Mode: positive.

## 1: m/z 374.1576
128.0331 59
176.0815 28
201.1246 37 C12H18NaO+
229.1210 37
268.1305 36 C15H19NNaO2+
269.1141 87 C15H18NaO3+
287.1258 199 C15H20NaO4+ (loss of C3H5NO2)
312.1577 86 C17H23NNaO3+ (loss of CH2O3)
356.1474 206 C18H23NNaO5+ (loss of H2O)
357.1474 68
374.1559 999 C18H25NNaO6+ (precursor)
What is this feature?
Likely formula C18H25NO6 ([M+Na]+, ion C18H25NNaO6+). It comes off at 227 s.
Structure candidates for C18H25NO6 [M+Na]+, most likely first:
CC(C=CC1(O)C(C)=CC(=O)CC1(C)C)=CC(=O)NC(CO)C(=O)O, p=24%
other, p=76%

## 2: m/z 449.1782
287.1252 999 C15H20NaO4+
288.1289 186
289.1321 21
339.1102 31
449.1783 346 C21H30NaO9+ (precursor)
What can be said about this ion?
Likely formula C21H30O9 ([M+Na]+, ion C21H30NaO9+). It comes off at 228 s.

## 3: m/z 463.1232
313.0705 466 C17H13O6+
314.0759 172
328.0578 93
343.0811 999 C18H15O7+
344.0841 234
353.1026 102 C20H17O6+
367.0813 171 C20H15O7+ (loss of C2H8O4)
373.0916 123 C19H17O8+ (loss of C3H6O3)
397.0914 89 C21H17O8+ (loss of CH6O3)
409.0917 119 C22H17O8+ (loss of 3 H2O)
427.1025 320 C22H19O9+ (loss of 2 H2O)
428.1049 80
445.1133 184 C22H21O10+ (loss of H2O)
463.1238 117 C22H23O11+ (precursor)
Which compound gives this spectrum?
Tentative: Scoparin (C22H22O11, [M+H]+), COc1cc(-c2cc(=O)c3c(O)cc(O)c(C4OC(CO)C(O)C(O)C4O)c3o2)ccc1O, or a close isomer. Alternative with the same formula: Isoscoparin (COc1cc(-c2cc(=O)c3c(O)c(C4OC(CO)C(O)C(O)C4O)c(O)cc3o2)ccc1O). It comes off at 233 s.

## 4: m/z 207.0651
89.0386 173 C7H5+
91.0547 723 C7H7+
117.0341 194 C8H5O+ (loss of C3H6O3)
118.0412 204 C8H6O+•
119.0491 837 C8H7O+ (loss of C3H4O3)
121.0281 255 C7H5O2+ (loss of C4H6O2)
132.0202 382
135.0432 404 C8H7O2+ (loss of C3H4O2)
136.0506 168
147.0440 999 C9H7O2+ (loss of C2H4O2)
149.0229 670 C8H5O3+ (loss of C3H6O)
164.0468 183 C9H8O3+•
175.0392 215 C10H7O3+ (loss of CH4O)
179.0699 253 C10H11O3+ (loss of CO)
What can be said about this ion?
Composition C11H11O4+; not identified further. It comes off at 234 s.

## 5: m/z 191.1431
91.0546 422 C7H7+
105.0450 186
105.0695 527 C8H9+ (loss of C5H10O)
107.0853 386 C8H11+ (loss of C5H8O)
117.0704 201 C9H9+ (loss of C4H10O)
119.0844 271
121.0642 351 C8H9O+ (loss of C5H10)
121.1008 259 C9H13+ (loss of C4H6O)
133.1004 292 C10H13+ (loss of C3H6O)
135.0813 221 C9H11O+ (loss of C4H8)
143.0844 581
158.1088 244 C12H14+•
161.0967 999 C11H13O+ (loss of C2H6)
191.1434 327 C13H19O+ (precursor)
Annotation?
Composition C13H19O+; not identified further. It comes off at 238 s.

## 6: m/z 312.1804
81.0698 210 C6H9+
95.0857 281 C7H11+
110.0238 50 C5H4NO2+
114.0190 78 C4H4NO3+
128.0332 172
137.1323 999 C10H17+
138.1356 101
140.0337 267 C6H6NO3+
158.0454 290 C6H8NO4+
164.1430 50 C11H18N+
176.0548 238 C6H10NO5+
188.0554 143 C7H10NO5+
238.1430 117 C13H20NO3+ (loss of C3H6O2)
312.1809 860 C16H26NO5+ (precursor)
Identity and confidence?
Composition C16H26NO5+; not identified further. It comes off at 244 s.

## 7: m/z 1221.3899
129.0544 73 C6H9O3+
147.0649 74 C6H11O4+
281.0658 43 C13H13O7+
303.0862 999 C16H15O6+
304.0895 155
345.0970 116 C18H17O7+
369.0965 44 C20H17O7+
413.1229 116 C22H21O8+
431.1336 148 C22H23O9+
449.1439 211 C22H25O10+
450.1478 48
465.1395 198 C22H25O11+
466.1428 46
611.1955 38
Identity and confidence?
Composition C56H69O30+; not identified further. It comes off at 245 s.
Structure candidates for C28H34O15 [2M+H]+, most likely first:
Hesperidin, COc1ccc(C2CC(=O)c3c(O)cc(OC4OC(COC5OC(C)C(O)C(O)C5O)C(O)C(O)C4O)cc3O2)cc1O, p=30%
Neohesperidin, COc1ccc(C2CC(=O)c3c(O)cc(OC4OC(CO)C(O)C(O)C4OC4OC(C)C(O)C(O)C4O)cc3O2)cc1O, p=15%
Clematin, COc1cc(C2CC(=O)c3c(O)cc(OC4OC(COC5OC(C)C(O)C(O)C5O)C(O)C(O)C4O)cc3O2)ccc1O, p=4%
other, p=51%

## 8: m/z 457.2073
121.1004 114 C9H13+
127.0386 161 C6H7O3+
133.1014 257 C10H13+
137.0953 414 C9H13O+
145.0499 107 C6H9O4+
149.1325 262 C11H17+
151.1127 865 C10H15O+
152.1138 126
159.0292 157 C6H7O5+
165.1269 514 C11H17O+
191.1432 293 C13H19O+
193.1579 134 C13H21O+
209.1538 999 C13H21O2+
210.1565 187
Which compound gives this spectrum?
Composition C22H33O10+; not identified further. It comes off at 254 s.

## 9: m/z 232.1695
109.0523 70 C6H7NO+•
122.0599 186 C7H8NO+
123.0681 79 C7H9NO+•
124.0735 15
134.0616 17
136.0754 281 C8H10NO+ (loss of C7H12)
137.0828 309 C8H11NO+•
138.0878 33
148.0734 21
150.0920 49 C9H12NO+ (loss of C6H10)
160.0756 101 C10H10NO+ (loss of C5H12)
161.0808 21
217.1439 27
232.1691 999 C15H22NO+ (precursor)
Which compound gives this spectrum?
Composition C15H22NO+; not identified further. It comes off at 260 s.

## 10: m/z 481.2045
135.1174 50 C10H15+
139.1116 48 C9H15O+
245.0614 64
271.0419 61 C9H12NaO8+
289.0529 412 C9H14NaO9+
309.1370 65
327.1475 60
395.2029 90 C19H32NaO7+ (loss of C3H2O3)
411.1688 190
412.1729 58
437.2144 365 C21H34NaO8+ (loss of CO2)
438.2197 102
453.1810 88
481.2048 999 C22H34NaO10+ (precursor)
What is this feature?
Likely formula C22H34O10 ([M+Na]+, ion C22H34NaO10+). It comes off at 263 s.

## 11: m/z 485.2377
105.0186 165 C3H5O4+
109.0288 197 C6H5O2+
121.1010 183 C9H13+
127.0388 404 C6H7O3+
145.0488 220 C6H9O4+
151.1116 244 C10H15O+
159.0278 163
175.1467 189
217.1581 189 C15H21O+
219.1735 200 C15H23O+
235.1685 999 C15H23O2+
237.1850 904 C15H25O2+
238.1874 222
483.2212 184
Identity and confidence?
Likely formula C24H36O10 ([M+H]+, ion C24H37O10+). It comes off at 269 s.

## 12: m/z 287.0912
115.0523 51
133.0644 85 C9H9O+
134.0679 58
135.0448 71 C8H7O2+
153.0190 999 C7H5O4+
154.0256 52
161.0625 218
162.0641 64
171.0292 38
201.0541 115 C12H9O3+ (loss of C4H6O2)
Best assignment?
Composition C16H15O5+; not identified further. It comes off at 273 s.

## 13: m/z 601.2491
109.0280 129 C6H5O2+
127.0382 727 C6H7O3+
128.0429 117
133.1008 650 C10H13+
134.1051 163
135.0807 192 C9H11O+
137.0960 465 C9H13O+
145.0490 200 C6H9O4+
149.1304 108
191.1431 999 C13H19O+
192.1456 136
231.0506 184 C9H11O7+
273.0600 135 C11H13O8+
375.0954 139
Identity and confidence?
Likely formula C28H40O14 ([M+H]+, ion C28H41O14+). It comes off at 274 s.
Structure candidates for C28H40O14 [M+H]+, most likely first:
CC1=CC(=O)CC(C)(C)C1C=CC(C)OC1OC(COC(=O)CC(=O)O)C(O)C(OC(=O)CC(C)(O)CC(=O)O)C1O (in silico), p=19%
other, p=81%

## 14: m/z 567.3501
185.0920 153 C8H13N2O3+
224.1030 259 C10H14N3O3+
242.1134 743 C10H16N3O4+
243.1179 117
258.1447 111 C11H20N3O4+
327.2033 763 C15H27N4O4+
328.2052 138
355.1979 999 C16H27N4O5+
356.2006 211
426.2715 202 C20H36N5O5+
454.2660 575 C21H36N5O6+
455.2681 158
539.3561 226 C26H47N6O6+ (loss of CO)
567.3492 346 C27H47N6O7+ (precursor)
Identity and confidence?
Likely formula C27H46N6O7 ([M+H]+, ion C27H47N6O7+). It comes off at 282 s.
Structure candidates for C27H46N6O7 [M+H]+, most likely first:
Cyclo(glycylleucylvalylleucylprolylseryl), CC(C)CC1N=C(O)C(C(C)C)N=C(O)C(CC(C)C)N=C(O)CN=C(O)C(CO)N=C(O)C2CCCN2C1=O, p=9%
CCC(C)C1NC(=O)CNC(=O)C(CO)NC(=O)C2CCCN2C(=O)C(C(C)CC)NC(=O)C(C(C)C)NC1=O (in silico), p=6%
other, p=85%

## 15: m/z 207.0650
91.0541 84
121.0643 333 C8H9O+ (loss of C3H2O3)
134.0360 83
147.0424 86
148.0517 202 C9H8O2+•
149.0234 610 C8H5O3+ (loss of C3H6O)
151.0757 283 C9H11O2+ (loss of C2O2)
162.0313 127 C9H6O3+•
163.0388 470 C9H7O3+ (loss of C2H4O)
163.0749 150 C10H11O2+ (loss of CO2)
164.0463 665 C9H8O3+•
191.0347 152 C10H7O4+ (loss of CH4)
192.0418 999 C10H8O4+•
207.0656 998 C11H11O4+ (precursor)
Best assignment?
Citropten, C11H10O4, [M+H]+, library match (level 2). SMILES COc1cc(OC)c2ccc(=O)oc2c1. It comes off at 305 s.

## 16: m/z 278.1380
103.0539 48 C8H7+
131.0486 486 C9H7O+
149.0172 50
189.0544 999 C11H9O3+ (loss of C4H11NO)
190.0590 80
243.1017 121 C15H15O3+ (loss of H2O + NH3)
276.2311 114
What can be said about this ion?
Likely formula C15H16O4 ([M+NH4]+, ion C15H20NO4+). It comes off at 323 s.
Structure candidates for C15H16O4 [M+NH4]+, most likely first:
Isomeranzin, COc1ccc2ccc(=O)oc2c1CC(=O)C(C)C, p=28%
Meranzin, COc1ccc2ccc(=O)oc2c1CC1OC1(C)C, p=7%
other, p=65%

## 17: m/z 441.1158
180.9986 24
411.0691 999 C19H16NaO9+ (loss of C2H6)
412.0719 195
413.0784 34
426.0928 142 C20H19NaO9+•
441.1164 262 C21H22NaO9+ (precursor)
Best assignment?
Likely formula C21H22O9 ([M+Na]+, ion C21H22NaO9+). It comes off at 362 s.
Structure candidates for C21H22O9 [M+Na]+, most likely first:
Natsudaidain, COc1ccc(-c2oc3c(OC)c(OC)c(OC)c(OC)c3c(=O)c2O)cc1OC, p=16%
Gardenin A, COc1cc(-c2cc(=O)c3c(O)c(OC)c(OC)c(OC)c3o2)cc(OC)c1OC, p=4%
COc1ccc(-c2oc3c(OC)c(OC)c(OC)c(O)c3c(=O)c2OC)cc1OC, p=4%
other, p=76%

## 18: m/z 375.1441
183.0281 127 C8H7O5+
193.0102 41
211.0246 309 C9H7O6+
226.0472 453 C10H10O6+•
229.0336 68 C9H9O7+
241.0705 999 C11H13O6+
242.0725 167
297.0687 44
325.0725 43
328.0592 38
343.0822 508
344.0855 128
358.1002 54
373.1275 102
Annotation?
Likely formula C20H22O7 ([M+H]+, ion C20H23O7+). It comes off at 364 s.
Structure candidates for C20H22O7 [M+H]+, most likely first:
5,6,7,8,4'-Pentamethoxyflavanone, COc1ccc(C2CC(=O)c3c(OC)c(OC)c(OC)c(OC)c3O2)cc1, p=31%
other, p=69%

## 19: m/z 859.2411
283.0174 57
411.0674 75 C19H16NaO9+
426.0948 114 C22H18O9+•
437.1928 101 C24H30NaO6+
438.1954 77
441.0599 65 C25H13O8+
441.1136 999 C30H17O4+
442.1198 205
443.1135 54 C26H19O7+
What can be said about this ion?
Composition C42H44NaO18+; not identified further. It comes off at 364 s.

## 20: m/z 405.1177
332.0548 172
347.0760 683 C17H15O8+ (loss of C3H6O)
348.0809 170
355.0812 104 C19H15O7+ (loss of CH6O2)
357.0608 415 C18H13O8+ (loss of C2H8O)
358.0668 116
373.0913 999 C19H17O8+ (loss of CH4O)
374.0972 233
375.0715 839 C18H15O9+ (loss of C2H6)
376.0732 193
388.1147 144 C20H20O8+•
390.0948 202 C19H18O9+•
403.1392 232
405.1187 758 C20H21O9+ (precursor)
Identity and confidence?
Likely formula C20H20O9 ([M+H]+, ion C20H21O9+). It comes off at 375 s.

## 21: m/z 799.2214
381.0616 46 C20H13O8+
396.0833 115 C21H16O8+•
411.1061 999
412.1095 222
413.1054 68 C16H22NaO11+
Identity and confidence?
Composition C40H40NaO16+; not identified further. Likely class: Flavonoids. It comes off at 387 s.

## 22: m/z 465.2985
98.9853 53
109.1009 32
121.1009 29
127.0156 81 C2H8O4P+
135.1166 60 C10H15+
149.1313 40
155.0110 102 C3H8O5P+
183.0371 43
201.0537 33
247.2404 29
265.2530 55 C18H33O+
339.2895 999 C21H39O3+
340.2921 295
341.2934 34
What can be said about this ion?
Likely formula C23H45O7P ([M+H]+, ion C23H46O7P+). It comes off at 477 s.
Structure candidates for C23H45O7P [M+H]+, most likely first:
CCCCCCCCC=CCCCCCCCC(=O)OCC(O)COP(=O)(O)OCC, p=48%
CCCCCCCCC=CCCCCCCCC(=O)OCC(O)COP(=O)(OC)OC, p=19%
other, p=33%

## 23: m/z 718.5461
262.2525 290 C18H32N+
263.2399 198
266.2492 148
280.2639 309 C18H34NO+
298.2750 176 C18H36NO2+
520.4694 149
538.4825 999 C33H64NO4+
539.4884 399
540.4910 101
556.4916 366 C33H66NO5+
557.4965 127
575.5043 314 C37H67O4+
577.5204 336 C37H69O4+
578.5164 159 C36H68NO4+
What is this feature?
Composition C39H76NO10+; not identified further. It comes off at 563 s.

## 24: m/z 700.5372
248.2372 801 C17H30N+
249.2394 173
250.2518 126
262.2526 999 C18H32N+
263.2549 156
266.2469 113 C17H32NO+
280.2622 119
490.4618 94 C32H60NO2+
502.4619 344 C33H60NO2+
503.4654 130
504.4731 126
520.4722 299 C33H62NO3+
521.4750 94
682.5280 104
Which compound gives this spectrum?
Lipid HexCer 33:2;O3 (C39H73NO9, [M+H]+); chains and positions are not fixed. It comes off at 584 s.

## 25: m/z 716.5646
256.2636 81 C16H34NO+
262.2526 664 C18H32N+
263.2542 143
280.2635 355 C18H34NO+
281.2667 87
298.2742 279 C18H36NO2+
316.2838 180 C18H38NO3+
516.4776 151
518.4929 192 C34H64NO2+
534.4895 142 C34H64NO3+
536.5041 999 C34H66NO3+
537.5064 377
554.5147 532 C34H68NO4+
555.5168 235
Identity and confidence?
Likely formula C40H77NO9 ([M+H]+, ion C40H78NO9+). It comes off at 590 s.

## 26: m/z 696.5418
245.2253 29
250.2535 100 C17H32N+
262.2532 999 C18H32N+
263.2558 200
272.2597 34
280.2632 108 C18H34NO+
281.2658 34
504.4766 40
516.4775 195 C34H62NO2+
517.4810 71
518.4919 74 C34H64NO2+
519.4930 30
534.4882 57 C34H64NO3+
696.5452 63 C40H74NO8+ (precursor)
Annotation?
Composition C40H74NO8+; not identified further. It comes off at 597 s.

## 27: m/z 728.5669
262.2531 195 C18H32N+
264.2690 116 C18H34N+
272.2594 70 C16H34NO2+
276.2685 999 C19H34N+
277.2719 201
294.2787 144 C19H36NO+
518.4948 82 C34H64NO2+
530.4934 282 C35H64NO2+
531.4980 122
532.5081 70 C35H66NO2+
548.5037 215 C35H66NO3+
549.5075 89
710.5569 99 C41H76NO8+ (loss of H2O)
711.5613 50
Best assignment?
Lipid HexCer 35:2;O3 (C41H77NO9, [M+H]+); chains and positions are not fixed. It comes off at 611 s.

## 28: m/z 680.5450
250.2530 95 C17H32N+
262.2533 999 C18H32N+
263.2569 207
280.2639 138 C18H34NO+
442.3147 36
488.4623 41
500.4846 59
502.5008 49
518.4923 33
677.4009 36
678.4133 34
680.5464 117 C40H74NO7+ (precursor)
Best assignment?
Likely formula C40H75NO8 ([M+H-H2O]+, ion C40H74NO7+). It comes off at 612 s.

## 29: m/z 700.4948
135.1155 62
205.1942 77 C15H25+
261.2163 60
262.2554 92
306.2787 102 C20H36NO+
313.2739 63 C19H37O3+
337.2723 222
338.2740 77
559.4722 999 C36H63O4+
560.4747 378
561.4790 87
573.4903 470
574.4879 110
600.4997 63 C38H66NO4+ (loss of H5O4P)
Best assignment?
Likely formula C38H70NO8P ([M+H]+, ion C38H71NO8P+). It comes off at 622 s.

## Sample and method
Source given for the study: food metagenome
Acquired on: maXis
Material: Grapefruit_raw
Extract: ethanol-water (19:1)
Method: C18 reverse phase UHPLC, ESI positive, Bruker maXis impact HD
Food category: food_source_plant
Setting: solid material, frozen
Study: GFOP - Food - Beverage - Data set 1
